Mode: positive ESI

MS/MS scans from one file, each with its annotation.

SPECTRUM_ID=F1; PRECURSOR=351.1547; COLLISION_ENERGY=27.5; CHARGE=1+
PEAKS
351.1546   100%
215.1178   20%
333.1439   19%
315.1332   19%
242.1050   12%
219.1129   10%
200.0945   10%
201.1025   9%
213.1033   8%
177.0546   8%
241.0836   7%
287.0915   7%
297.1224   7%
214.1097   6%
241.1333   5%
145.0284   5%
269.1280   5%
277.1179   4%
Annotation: Likely formula C17H22N2O6 ([M+H]+, ion C17H23N2O6+).
Peaks: 145.0284 = C9H5O2+; 177.0546 = C10H9O3+; 200.0945 = C12H12N2O+•; 201.1025 = C12H13N2O+; 214.1097 = C13H14N2O+•; 215.1178 = C13H15N2O+; 219.1129 = C12H15N2O2+; 241.1333 = C15H17N2O+; 242.1050 = C14H14N2O2+•; 269.1280 = C16H17N2O2+ (loss of CH6O4); 277.1179 = C14H17N2O4+ (loss of C3H6O2); 287.0915 = C16H15O5+ (loss of CH8N2O); 297.1224 = C17H17N2O3+ (loss of 3 H2O); 315.1332 = C17H19N2O4+ (loss of 2 H2O); 333.1439 = C17H21N2O5+ (loss of H2O); 351.1546 = C17H23N2O6+ (precursor)

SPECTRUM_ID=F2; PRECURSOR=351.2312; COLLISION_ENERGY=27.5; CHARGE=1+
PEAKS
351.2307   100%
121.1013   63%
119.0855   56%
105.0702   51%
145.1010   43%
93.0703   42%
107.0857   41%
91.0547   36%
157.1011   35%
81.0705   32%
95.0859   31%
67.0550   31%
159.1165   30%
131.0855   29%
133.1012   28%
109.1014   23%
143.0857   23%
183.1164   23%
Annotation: Composition C24H31O2+; not identified further.
Chance of each structure: Bufalin, CC12CCC(O)CC1CCC1C2CCC2(C)C(c3ccc(=O)oc3)CCC12O as [M+H-2H2O]+ 0.07; CC1=CC2=CCC3C(C(O)CC4(C)C3C3CC3C43CCC(=O)O3)C2(C)CC1 as [M+H-H2O]+ 0.04; not listed 0.89
Peaks: 67.0550 = C5H7+; 81.0705 = C6H9+; 91.0547 = C7H7+; 93.0703 = C7H9+; 95.0859 = C7H11+; 105.0702 = C8H9+; 107.0857 = C8H11+; 109.1014 = C8H13+; 119.0855 = C9H11+; 121.1013 = C9H13+; 131.0855 = C10H11+; 133.1012 = C10H13+; 143.0857 = C11H11+; 145.1010 = C11H13+; 157.1011 = C12H13+; 159.1165 = C12H15+; 183.1164 = C14H15+; 351.2307 = C24H31O2+ (precursor)

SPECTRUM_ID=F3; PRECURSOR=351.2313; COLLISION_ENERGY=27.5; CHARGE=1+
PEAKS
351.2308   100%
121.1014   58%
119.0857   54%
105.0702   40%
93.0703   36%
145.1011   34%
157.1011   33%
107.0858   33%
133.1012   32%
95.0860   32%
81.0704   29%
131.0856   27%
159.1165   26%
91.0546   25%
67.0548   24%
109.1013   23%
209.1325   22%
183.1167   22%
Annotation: Composition C24H31O2+; not identified further.
Chance of each structure: Bufalin, CC12CCC(O)CC1CCC1C2CCC2(C)C(c3ccc(=O)oc3)CCC12O as [M+H-2H2O]+ 0.07; CC1=CC2=CCC3C(C(O)CC4(C)C3C3CC3C43CCC(=O)O3)C2(C)CC1 as [M+H-H2O]+ 0.04; not listed 0.89
Peaks: 67.0548 = C5H7+; 81.0704 = C6H9+; 91.0546 = C7H7+; 93.0703 = C7H9+; 95.0860 = C7H11+; 105.0702 = C8H9+; 107.0858 = C8H11+; 109.1013 = C8H13+; 119.0857 = C9H11+; 121.1014 = C9H13+; 131.0856 = C10H11+; 133.1012 = C10H13+; 145.1011 = C11H13+; 157.1011 = C12H13+; 159.1165 = C12H15+; 183.1167 = C14H15+; 209.1325 = C16H17+; 351.2308 = C24H31O2+ (precursor)

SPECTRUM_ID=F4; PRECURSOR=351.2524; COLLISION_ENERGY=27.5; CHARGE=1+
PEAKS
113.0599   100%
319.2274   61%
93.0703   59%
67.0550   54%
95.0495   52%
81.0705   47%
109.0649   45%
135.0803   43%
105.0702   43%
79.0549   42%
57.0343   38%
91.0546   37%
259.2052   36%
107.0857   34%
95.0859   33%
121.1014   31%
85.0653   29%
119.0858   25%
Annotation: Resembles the [M+H]+ spectrum of 5-(1,2,4a,5-tetramethyl-7-oxo-3,4,8,8a-tetrahydro-2H-naphthalen-1-yl)-3-methylpentanoic acid (CC1=CC(=O)CC2C1(C)CCC(C)C2(C)CCC(C)CC(=O)O, m/z 321.2424); the precursor differs by +CH2O. 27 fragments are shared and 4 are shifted. Ion C21H35O4+, neutral C21H34O4. The scaffold is a hypothesis.
Peaks: 67.0550 = C5H7+; 79.0549 = C6H7+; 81.0705 = C6H9+; 85.0653 = C5H9O+; 91.0546 = C7H7+; 93.0703 = C7H9+; 95.0495 = C6H7O+; 95.0859 = C7H11+; 105.0702 = C8H9+; 107.0857 = C8H11+; 109.0649 = C7H9O+; 113.0599 = C6H9O2+; 119.0858 = C9H11+; 121.1014 = C9H13+; 135.0803 = C9H11O+

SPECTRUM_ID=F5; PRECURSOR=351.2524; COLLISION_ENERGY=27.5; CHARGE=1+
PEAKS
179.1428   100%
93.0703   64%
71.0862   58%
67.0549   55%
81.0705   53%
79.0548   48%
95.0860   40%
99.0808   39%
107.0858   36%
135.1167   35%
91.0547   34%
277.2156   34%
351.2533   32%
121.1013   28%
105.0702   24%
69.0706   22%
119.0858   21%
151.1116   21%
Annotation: Composition C21H35O4+; not identified further.
Peaks: 67.0549 = C5H7+; 69.0706 = C5H9+; 71.0862 = C5H11+; 79.0548 = C6H7+; 81.0705 = C6H9+; 91.0547 = C7H7+; 93.0703 = C7H9+; 95.0860 = C7H11+; 99.0808 = C6H11O+; 105.0702 = C8H9+; 107.0858 = C8H11+; 119.0858 = C9H11+; 121.1013 = C9H13+; 135.1167 = C10H15+; 151.1116 = C10H15O+; 179.1428 = C12H19O+; 277.2156 = C18H29O2+ (loss of C3H6O2); 351.2533 = C21H35O4+ (precursor)

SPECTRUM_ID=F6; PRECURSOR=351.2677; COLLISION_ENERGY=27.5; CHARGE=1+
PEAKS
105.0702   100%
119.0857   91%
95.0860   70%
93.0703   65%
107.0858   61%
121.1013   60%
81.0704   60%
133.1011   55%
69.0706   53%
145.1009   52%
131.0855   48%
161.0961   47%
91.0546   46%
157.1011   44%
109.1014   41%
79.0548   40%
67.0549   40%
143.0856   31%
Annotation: Composition C25H35O+; not identified further.
Peaks: 67.0549 = C5H7+; 69.0706 = C5H9+; 79.0548 = C6H7+; 81.0704 = C6H9+; 91.0546 = C7H7+; 93.0703 = C7H9+; 95.0860 = C7H11+; 105.0702 = C8H9+; 107.0858 = C8H11+; 109.1014 = C8H13+; 119.0857 = C9H11+; 121.1013 = C9H13+; 131.0855 = C10H11+; 133.1011 = C10H13+; 143.0856 = C11H11+; 145.1009 = C11H13+; 157.1011 = C12H13+; 161.0961 = C11H13O+

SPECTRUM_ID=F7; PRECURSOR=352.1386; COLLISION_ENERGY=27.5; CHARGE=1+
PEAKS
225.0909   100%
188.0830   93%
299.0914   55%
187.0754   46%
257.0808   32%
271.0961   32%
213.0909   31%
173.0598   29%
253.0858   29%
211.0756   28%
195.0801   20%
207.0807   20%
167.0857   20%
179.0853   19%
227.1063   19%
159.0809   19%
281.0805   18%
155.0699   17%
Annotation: Likely formula C17H18O7 ([M+NH4]+, ion C17H22NO7+).
Peaks: 155.0699 = C8H11O3+; 159.0809 = C11H11O+; 167.0857 = C13H11+; 173.0598 = C11H9O2+; 179.0853 = C14H11+; 187.0754 = C12H11O2+; 188.0830 = C12H12O2+•; 195.0801 = C14H11O+; 207.0807 = C15H11O+; 211.0756 = C14H11O2+; 213.0909 = C14H13O2+; 225.0909 = C15H13O2+; 227.1063 = C15H15O2+; 253.0858 = C16H13O3+ (loss of CH9NO4); 257.0808 = C15H13O4+ (loss of C2H9NO3); 271.0961 = C16H15O4+ (loss of CH7NO3); 281.0805 = C17H13O4+ (loss of H9NO3); 299.0914 = C17H15O5+ (loss of 2 H2O + NH3)

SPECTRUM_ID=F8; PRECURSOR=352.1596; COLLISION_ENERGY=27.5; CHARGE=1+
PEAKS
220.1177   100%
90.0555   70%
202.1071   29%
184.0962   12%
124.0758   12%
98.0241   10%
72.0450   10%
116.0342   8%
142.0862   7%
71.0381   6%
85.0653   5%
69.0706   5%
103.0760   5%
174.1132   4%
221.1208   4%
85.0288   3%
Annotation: Composition C14H26NO9+; not identified further. Likely class: Organooxygen compounds.
Peaks: 69.0706 = C5H9+; 72.0450 = C3H6NO+; 85.0653 = C5H9O+; 90.0555 = C3H8NO2+; 98.0241 = C4H4NO2+; 103.0760 = C5H11O2+; 116.0342 = C4H6NO3+; 124.0758 = C7H10NO+; 142.0862 = C7H12NO2+; 184.0962 = C9H14NO3+; 202.1071 = C9H16NO4+; 220.1177 = C9H18NO5+

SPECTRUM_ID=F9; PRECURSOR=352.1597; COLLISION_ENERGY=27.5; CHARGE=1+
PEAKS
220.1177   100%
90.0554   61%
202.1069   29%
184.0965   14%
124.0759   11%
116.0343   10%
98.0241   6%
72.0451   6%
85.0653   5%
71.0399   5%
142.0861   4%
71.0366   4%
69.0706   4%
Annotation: Composition C14H26NO9+; not identified further.
Peaks: 72.0451 = C3H6NO+; 85.0653 = C5H9O+; 90.0554 = C3H8NO2+; 98.0241 = C4H4NO2+; 116.0343 = C4H6NO3+; 124.0759 = C7H10NO+; 142.0861 = C7H12NO2+; 184.0965 = C9H14NO3+; 202.1069 = C9H16NO4+; 220.1177 = C9H18NO5+

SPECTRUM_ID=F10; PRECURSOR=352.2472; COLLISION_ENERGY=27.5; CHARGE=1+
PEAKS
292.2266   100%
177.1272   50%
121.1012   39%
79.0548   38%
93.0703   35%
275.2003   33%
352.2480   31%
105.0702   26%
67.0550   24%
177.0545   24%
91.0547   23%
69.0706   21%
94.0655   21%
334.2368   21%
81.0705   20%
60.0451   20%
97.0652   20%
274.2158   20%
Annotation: Composition C20H34NO4+; not identified further.
Peaks: 60.0451 = C2H6NO+; 67.0550 = C5H7+; 69.0706 = C5H9+; 79.0548 = C6H7+; 81.0705 = C6H9+; 91.0547 = C7H7+; 93.0703 = C7H9+; 94.0655 = C6H8N+; 97.0652 = C6H9O+; 105.0702 = C8H9+; 121.1012 = C9H13+; 177.0545 = C10H9O3+; 177.1272 = C12H17O+; 274.2158 = C18H28NO+ (loss of C2H6O3); 275.2003 = C18H27O2+ (loss of C2H7NO2); 292.2266 = C18H30NO2+ (loss of C2H4O2); 334.2368 = C20H32NO3+ (loss of H2O); 352.2480 = C20H34NO4+ (precursor)

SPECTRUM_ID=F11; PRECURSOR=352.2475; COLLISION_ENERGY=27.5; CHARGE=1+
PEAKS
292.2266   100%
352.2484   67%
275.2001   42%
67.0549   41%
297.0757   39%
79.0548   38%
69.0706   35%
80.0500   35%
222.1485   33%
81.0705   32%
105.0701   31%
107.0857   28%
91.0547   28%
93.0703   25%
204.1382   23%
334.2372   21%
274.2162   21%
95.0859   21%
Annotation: Composition C20H34NO4+; not identified further.
Peaks: 67.0549 = C5H7+; 69.0706 = C5H9+; 79.0548 = C6H7+; 80.0500 = C5H6N+; 81.0705 = C6H9+; 91.0547 = C7H7+; 93.0703 = C7H9+; 95.0859 = C7H11+; 105.0701 = C8H9+; 107.0857 = C8H11+; 204.1382 = C13H18NO+; 222.1485 = C13H20NO2+; 274.2162 = C18H28NO+ (loss of C2H6O3); 275.2001 = C18H27O2+ (loss of C2H7NO2); 292.2266 = C18H30NO2+ (loss of C2H4O2); 334.2372 = C20H32NO3+ (loss of H2O); 352.2484 = C20H34NO4+ (precursor)

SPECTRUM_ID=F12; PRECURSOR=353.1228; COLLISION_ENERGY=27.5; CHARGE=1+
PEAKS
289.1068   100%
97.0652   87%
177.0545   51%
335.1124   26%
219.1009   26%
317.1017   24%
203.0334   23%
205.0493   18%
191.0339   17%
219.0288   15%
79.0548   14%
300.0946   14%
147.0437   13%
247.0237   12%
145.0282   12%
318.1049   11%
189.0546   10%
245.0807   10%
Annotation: Composition C17H21O8+; not identified further.
Peaks: 79.0548 = C6H7+; 97.0652 = C6H9O+; 145.0282 = C9H5O2+; 147.0437 = C9H7O2+; 177.0545 = C10H9O3+; 189.0546 = C11H9O3+; 191.0339 = C10H7O4+; 203.0334 = C11H7O4+; 205.0493 = C11H9O4+; 219.0288 = C11H7O5+; 219.1009 = C13H15O3+; 245.0807 = C14H13O4+; 289.1068 = C16H17O5+ (loss of CH2O2 + H2O); 317.1017 = C17H17O6+ (loss of 2 H2O); 335.1124 = C17H19O7+ (loss of H2O)

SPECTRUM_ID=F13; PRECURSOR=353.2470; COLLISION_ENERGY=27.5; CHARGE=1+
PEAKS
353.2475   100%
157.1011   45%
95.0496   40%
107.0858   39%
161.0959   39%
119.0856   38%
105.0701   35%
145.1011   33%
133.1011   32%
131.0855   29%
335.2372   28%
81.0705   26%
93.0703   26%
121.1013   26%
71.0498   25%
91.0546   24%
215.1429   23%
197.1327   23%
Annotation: Composition C24H33O2+; not identified further.
Peaks: 71.0498 = C4H7O+; 81.0705 = C6H9+; 91.0546 = C7H7+; 93.0703 = C7H9+; 95.0496 = C6H7O+; 105.0701 = C8H9+; 107.0858 = C8H11+; 119.0856 = C9H11+; 121.1013 = C9H13+; 131.0855 = C10H11+; 133.1011 = C10H13+; 145.1011 = C11H13+; 157.1011 = C12H13+; 161.0959 = C11H13O+; 197.1327 = C15H17+; 215.1429 = C15H19O+; 335.2372 = C24H31O+ (loss of H2O); 353.2475 = C24H33O2+ (precursor)

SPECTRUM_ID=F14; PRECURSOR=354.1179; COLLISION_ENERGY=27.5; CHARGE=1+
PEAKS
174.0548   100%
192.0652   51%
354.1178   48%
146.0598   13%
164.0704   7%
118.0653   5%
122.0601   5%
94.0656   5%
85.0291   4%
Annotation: Composition C16H20NO8+; not identified further.
Peaks: 94.0656 = C6H8N+; 118.0653 = C8H8N+; 122.0601 = C7H8NO+; 146.0598 = C9H8NO+; 164.0704 = C9H10NO2+; 174.0548 = C10H8NO2+; 192.0652 = C10H10NO3+; 354.1178 = C16H20NO8+ (precursor)

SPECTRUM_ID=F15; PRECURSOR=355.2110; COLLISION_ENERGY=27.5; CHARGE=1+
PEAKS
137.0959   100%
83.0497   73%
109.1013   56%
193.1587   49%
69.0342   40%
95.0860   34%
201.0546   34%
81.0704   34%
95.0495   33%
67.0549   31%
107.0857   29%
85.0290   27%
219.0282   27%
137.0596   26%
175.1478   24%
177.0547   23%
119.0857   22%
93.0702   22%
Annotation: Composition C19H31O6+; not identified further.
Peaks: 67.0549 = C5H7+; 69.0342 = C4H5O+; 81.0704 = C6H9+; 83.0497 = C5H7O+; 85.0290 = C4H5O2+; 93.0702 = C7H9+; 95.0495 = C6H7O+; 95.0860 = C7H11+; 107.0857 = C8H11+; 109.1013 = C8H13+; 119.0857 = C9H11+; 137.0596 = C8H9O2+; 137.0959 = C9H13O+; 175.1478 = C13H19+; 177.0547 = C10H9O3+; 193.1587 = C13H21O+

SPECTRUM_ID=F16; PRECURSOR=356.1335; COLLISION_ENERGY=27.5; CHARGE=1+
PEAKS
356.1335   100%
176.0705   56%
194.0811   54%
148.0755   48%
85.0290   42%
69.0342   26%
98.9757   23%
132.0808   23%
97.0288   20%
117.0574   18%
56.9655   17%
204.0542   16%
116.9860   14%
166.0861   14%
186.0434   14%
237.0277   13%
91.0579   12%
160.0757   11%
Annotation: Composition C16H22NO8+; not identified further.
Peaks: 69.0342 = C4H5O+; 85.0290 = C4H5O2+; 97.0288 = C5H5O2+; 117.0574 = C8H7N+•; 132.0808 = C9H10N+; 148.0755 = C9H10NO+; 160.0757 = C10H10NO+; 166.0861 = C9H12NO2+; 176.0705 = C10H10NO2+; 194.0811 = C10H12NO3+; 237.0277 = C10H7NO6+•; 356.1335 = C16H22NO8+ (precursor)

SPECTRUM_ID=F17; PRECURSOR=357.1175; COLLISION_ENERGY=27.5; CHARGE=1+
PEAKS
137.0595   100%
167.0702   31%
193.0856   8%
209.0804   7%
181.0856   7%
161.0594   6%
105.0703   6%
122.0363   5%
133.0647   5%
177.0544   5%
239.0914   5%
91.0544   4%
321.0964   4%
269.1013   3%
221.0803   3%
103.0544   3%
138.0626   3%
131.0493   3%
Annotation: Composition C16H21O9+; not identified further.
Peaks: 105.0703 = C8H9+; 133.0647 = C9H9O+; 137.0595 = C8H9O2+; 161.0594 = C10H9O2+; 167.0702 = C9H11O3+; 177.0544 = C10H9O3+; 181.0856 = C10H13O3+; 193.0856 = C11H13O3+; 209.0804 = C11H13O4+; 239.0914 = C12H15O5+

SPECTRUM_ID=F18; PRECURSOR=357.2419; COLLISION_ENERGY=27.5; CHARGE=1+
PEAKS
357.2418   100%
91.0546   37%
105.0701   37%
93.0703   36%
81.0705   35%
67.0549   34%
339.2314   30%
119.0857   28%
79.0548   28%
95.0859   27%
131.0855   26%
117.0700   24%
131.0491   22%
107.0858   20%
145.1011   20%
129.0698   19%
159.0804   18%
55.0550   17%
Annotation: Composition C23H33O3+; not identified further.
Peaks: 55.0550 = C4H7+; 67.0549 = C5H7+; 79.0548 = C6H7+; 81.0705 = C6H9+; 91.0546 = C7H7+; 93.0703 = C7H9+; 95.0859 = C7H11+; 105.0701 = C8H9+; 107.0858 = C8H11+; 117.0700 = C9H9+; 119.0857 = C9H11+; 129.0698 = C10H9+; 131.0491 = C9H7O+; 131.0855 = C10H11+; 145.1011 = C11H13+; 159.0804 = C11H11O+; 339.2314 = C23H31O2+ (loss of H2O); 357.2418 = C23H33O3+ (precursor)

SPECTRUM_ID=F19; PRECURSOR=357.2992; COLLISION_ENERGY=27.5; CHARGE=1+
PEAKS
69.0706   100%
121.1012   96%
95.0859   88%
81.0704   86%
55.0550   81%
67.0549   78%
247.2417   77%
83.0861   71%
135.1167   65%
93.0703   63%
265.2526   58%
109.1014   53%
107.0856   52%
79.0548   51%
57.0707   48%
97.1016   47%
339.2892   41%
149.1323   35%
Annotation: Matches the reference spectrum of MG 18:1: C21H40O4, ion [M+H]+. (monoacylglycerol).
Peaks: 55.0550 = C4H7+; 57.0707 = C4H9+; 67.0549 = C5H7+; 69.0706 = C5H9+; 79.0548 = C6H7+; 81.0704 = C6H9+; 83.0861 = C6H11+; 93.0703 = C7H9+; 95.0859 = C7H11+; 97.1016 = C7H13+; 107.0856 = C8H11+; 109.1014 = C8H13+; 121.1012 = C9H13+; 135.1167 = C10H15+; 149.1323 = C11H17+; 247.2417 = C18H31+; 265.2526 = C18H33O+ (loss of C3H8O3); 339.2892 = C21H39O3+ (loss of H2O)

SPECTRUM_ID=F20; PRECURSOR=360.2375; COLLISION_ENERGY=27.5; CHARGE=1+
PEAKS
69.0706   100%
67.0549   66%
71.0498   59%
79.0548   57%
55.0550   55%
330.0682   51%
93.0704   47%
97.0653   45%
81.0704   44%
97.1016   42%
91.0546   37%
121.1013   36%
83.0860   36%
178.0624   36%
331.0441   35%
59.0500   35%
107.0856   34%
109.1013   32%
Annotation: Likely formula C18H30O6 ([M+NH4]+, ion C18H34NO6+).
Peaks: 55.0550 = C4H7+; 59.0500 = C3H7O+; 67.0549 = C5H7+; 69.0706 = C5H9+; 71.0498 = C4H7O+; 79.0548 = C6H7+; 81.0704 = C6H9+; 83.0860 = C6H11+; 91.0546 = C7H7+; 93.0704 = C7H9+; 97.0653 = C6H9O+; 97.1016 = C7H13+; 107.0856 = C8H11+; 109.1013 = C8H13+; 121.1013 = C9H13+; 178.0624 = C10H10O3+•

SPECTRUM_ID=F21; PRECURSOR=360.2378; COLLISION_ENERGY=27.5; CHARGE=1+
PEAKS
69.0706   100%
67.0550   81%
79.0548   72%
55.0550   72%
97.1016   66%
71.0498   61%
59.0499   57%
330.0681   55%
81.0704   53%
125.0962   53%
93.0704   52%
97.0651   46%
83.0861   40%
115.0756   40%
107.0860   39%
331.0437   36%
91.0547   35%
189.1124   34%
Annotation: Likely formula C18H30O6 ([M+NH4]+, ion C18H34NO6+).
Peaks: 55.0550 = C4H7+; 59.0499 = C3H7O+; 67.0550 = C5H7+; 69.0706 = C5H9+; 71.0498 = C4H7O+; 79.0548 = C6H7+; 81.0704 = C6H9+; 83.0861 = C6H11+; 91.0547 = C7H7+; 93.0704 = C7H9+; 97.0651 = C6H9O+; 97.1016 = C7H13+; 107.0860 = C8H11+; 115.0756 = C6H11O2+; 125.0962 = C8H13O+; 189.1124 = C9H17O4+

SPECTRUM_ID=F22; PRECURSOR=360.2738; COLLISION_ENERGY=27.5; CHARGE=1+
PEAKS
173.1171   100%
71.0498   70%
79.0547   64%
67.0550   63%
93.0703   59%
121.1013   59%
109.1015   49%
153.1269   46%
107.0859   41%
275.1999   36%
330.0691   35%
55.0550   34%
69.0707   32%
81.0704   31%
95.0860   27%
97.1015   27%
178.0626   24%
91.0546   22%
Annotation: Likely formula C19H34O5 ([M+NH4]+, ion C19H38NO5+).
Peaks: 55.0550 = C4H7+; 67.0550 = C5H7+; 69.0707 = C5H9+; 71.0498 = C4H7O+; 79.0547 = C6H7+; 81.0704 = C6H9+; 91.0546 = C7H7+; 93.0703 = C7H9+; 95.0860 = C7H11+; 97.1015 = C7H13+; 107.0859 = C8H11+; 109.1015 = C8H13+; 121.1013 = C9H13+; 153.1269 = C10H17O+; 173.1171 = C9H17O3+; 275.1999 = C18H27O2+ (loss of CH11NO3)

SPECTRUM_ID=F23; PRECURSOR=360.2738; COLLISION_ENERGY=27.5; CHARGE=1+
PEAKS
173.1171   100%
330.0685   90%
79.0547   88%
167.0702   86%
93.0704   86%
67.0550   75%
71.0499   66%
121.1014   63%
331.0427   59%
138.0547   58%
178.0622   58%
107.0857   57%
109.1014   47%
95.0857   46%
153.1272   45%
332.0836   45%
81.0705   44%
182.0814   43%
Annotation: Composition C19H38NO5+; not identified further.
Peaks: 67.0550 = C5H7+; 71.0499 = C4H7O+; 79.0547 = C6H7+; 81.0705 = C6H9+; 93.0704 = C7H9+; 95.0857 = C7H11+; 107.0857 = C8H11+; 109.1014 = C8H13+; 121.1014 = C9H13+; 153.1272 = C10H17O+; 167.0702 = C9H11O3+; 173.1171 = C9H17O3+; 182.0814 = C9H12NO3+

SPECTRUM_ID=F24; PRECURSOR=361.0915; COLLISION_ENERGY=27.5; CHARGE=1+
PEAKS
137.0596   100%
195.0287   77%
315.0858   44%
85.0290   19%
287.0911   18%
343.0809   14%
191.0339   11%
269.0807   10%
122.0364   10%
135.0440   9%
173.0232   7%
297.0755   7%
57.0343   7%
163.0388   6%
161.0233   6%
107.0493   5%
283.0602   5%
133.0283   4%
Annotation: Composition C18H17O8+; not identified further.
Peaks: 57.0343 = C3H5O+; 85.0290 = C4H5O2+; 107.0493 = C7H7O+; 133.0283 = C8H5O2+; 135.0440 = C8H7O2+; 137.0596 = C8H9O2+; 161.0233 = C9H5O3+; 163.0388 = C9H7O3+; 191.0339 = C10H7O4+; 195.0287 = C9H7O5+; 269.0807 = C16H13O4+ (loss of C2H4O4); 283.0602 = C16H11O5+ (loss of C2H6O3); 287.0911 = C16H15O5+ (loss of C2H2O3); 297.0755 = C17H13O5+ (loss of CH2O2 + H2O); 315.0858 = C17H15O6+ (loss of CH2O2); 343.0809 = C18H15O7+ (loss of H2O)

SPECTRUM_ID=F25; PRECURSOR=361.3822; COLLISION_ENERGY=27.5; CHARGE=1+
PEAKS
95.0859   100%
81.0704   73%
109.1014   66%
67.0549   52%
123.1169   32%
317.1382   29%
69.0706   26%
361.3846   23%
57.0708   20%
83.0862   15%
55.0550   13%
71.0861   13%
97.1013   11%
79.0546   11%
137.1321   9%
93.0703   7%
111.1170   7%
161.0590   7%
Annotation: Composition C26H49+; not identified further.
Peaks: 55.0550 = C4H7+; 57.0708 = C4H9+; 67.0549 = C5H7+; 69.0706 = C5H9+; 71.0861 = C5H11+; 79.0546 = C6H7+; 81.0704 = C6H9+; 83.0862 = C6H11+; 93.0703 = C7H9+; 95.0859 = C7H11+; 97.1013 = C7H13+; 109.1014 = C8H13+; 111.1170 = C8H15+; 123.1169 = C9H15+; 137.1321 = C10H17+; 361.3846 = C26H49+ (precursor)

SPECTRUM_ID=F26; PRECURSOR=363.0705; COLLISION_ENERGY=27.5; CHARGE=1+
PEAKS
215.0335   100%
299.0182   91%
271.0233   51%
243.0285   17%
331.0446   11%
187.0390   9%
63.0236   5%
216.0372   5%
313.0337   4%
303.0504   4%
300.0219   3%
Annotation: Likely formula C17H14O9 ([M+H]+, ion C17H15O9+).
Peaks: 63.0236 = C5H3+; 187.0390 = C11H7O3+; 215.0335 = C12H7O4+; 243.0285 = C13H7O5+; 313.0337 = C16H9O7+ (loss of CH6O2); 331.0446 = C16H11O8+ (loss of CH4O)

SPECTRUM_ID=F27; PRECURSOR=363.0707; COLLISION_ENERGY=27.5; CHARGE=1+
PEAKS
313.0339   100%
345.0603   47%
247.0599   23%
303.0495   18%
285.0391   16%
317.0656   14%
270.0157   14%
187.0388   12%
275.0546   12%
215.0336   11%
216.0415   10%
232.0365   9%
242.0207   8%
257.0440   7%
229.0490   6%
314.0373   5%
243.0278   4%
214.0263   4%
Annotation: Likely formula C17H14O9 ([M+H]+, ion C17H15O9+).
Peaks: 187.0388 = C11H7O3+; 215.0336 = C12H7O4+; 216.0415 = C12H8O4+•; 229.0490 = C13H9O4+; 243.0278 = C13H7O5+; 247.0599 = C13H11O5+; 257.0440 = C14H9O5+; 275.0546 = C14H11O6+ (loss of C3H4O3); 285.0391 = C15H9O6+ (loss of C2H6O3); 303.0495 = C15H11O7+ (loss of C2H4O2); 313.0339 = C16H9O7+ (loss of CH6O2); 317.0656 = C16H13O7+ (loss of CH2O2); 345.0603 = C17H13O8+ (loss of H2O)

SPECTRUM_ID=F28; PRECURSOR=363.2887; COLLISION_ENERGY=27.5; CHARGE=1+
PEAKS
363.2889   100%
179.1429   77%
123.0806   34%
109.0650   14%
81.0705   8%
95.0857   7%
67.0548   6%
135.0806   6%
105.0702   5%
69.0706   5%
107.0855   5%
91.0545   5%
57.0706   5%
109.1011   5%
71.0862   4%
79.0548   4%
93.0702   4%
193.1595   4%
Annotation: Composition C23H39O3+; not identified further. Likely class: Fatty Acyls.
Peaks: 57.0706 = C4H9+; 67.0548 = C5H7+; 69.0706 = C5H9+; 71.0862 = C5H11+; 79.0548 = C6H7+; 81.0705 = C6H9+; 91.0545 = C7H7+; 93.0702 = C7H9+; 95.0857 = C7H11+; 105.0702 = C8H9+; 107.0855 = C8H11+; 109.0650 = C7H9O+; 109.1011 = C8H13+; 123.0806 = C8H11O+; 135.0806 = C9H11O+; 179.1429 = C12H19O+; 193.1595 = C13H21O+; 363.2889 = C23H39O3+ (precursor)

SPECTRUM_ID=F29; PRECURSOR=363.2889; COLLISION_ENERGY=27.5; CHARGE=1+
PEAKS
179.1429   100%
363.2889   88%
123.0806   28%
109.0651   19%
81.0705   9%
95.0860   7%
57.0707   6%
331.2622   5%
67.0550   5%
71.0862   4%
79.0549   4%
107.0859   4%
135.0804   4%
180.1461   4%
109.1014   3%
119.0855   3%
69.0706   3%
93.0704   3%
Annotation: Composition C23H39O3+; not identified further.
Peaks: 57.0707 = C4H9+; 67.0550 = C5H7+; 71.0862 = C5H11+; 79.0549 = C6H7+; 81.0705 = C6H9+; 95.0860 = C7H11+; 109.0651 = C7H9O+; 123.0806 = C8H11O+; 179.1429 = C12H19O+; 331.2622 = C22H35O2+ (loss of CH4O); 363.2889 = C23H39O3+ (precursor)
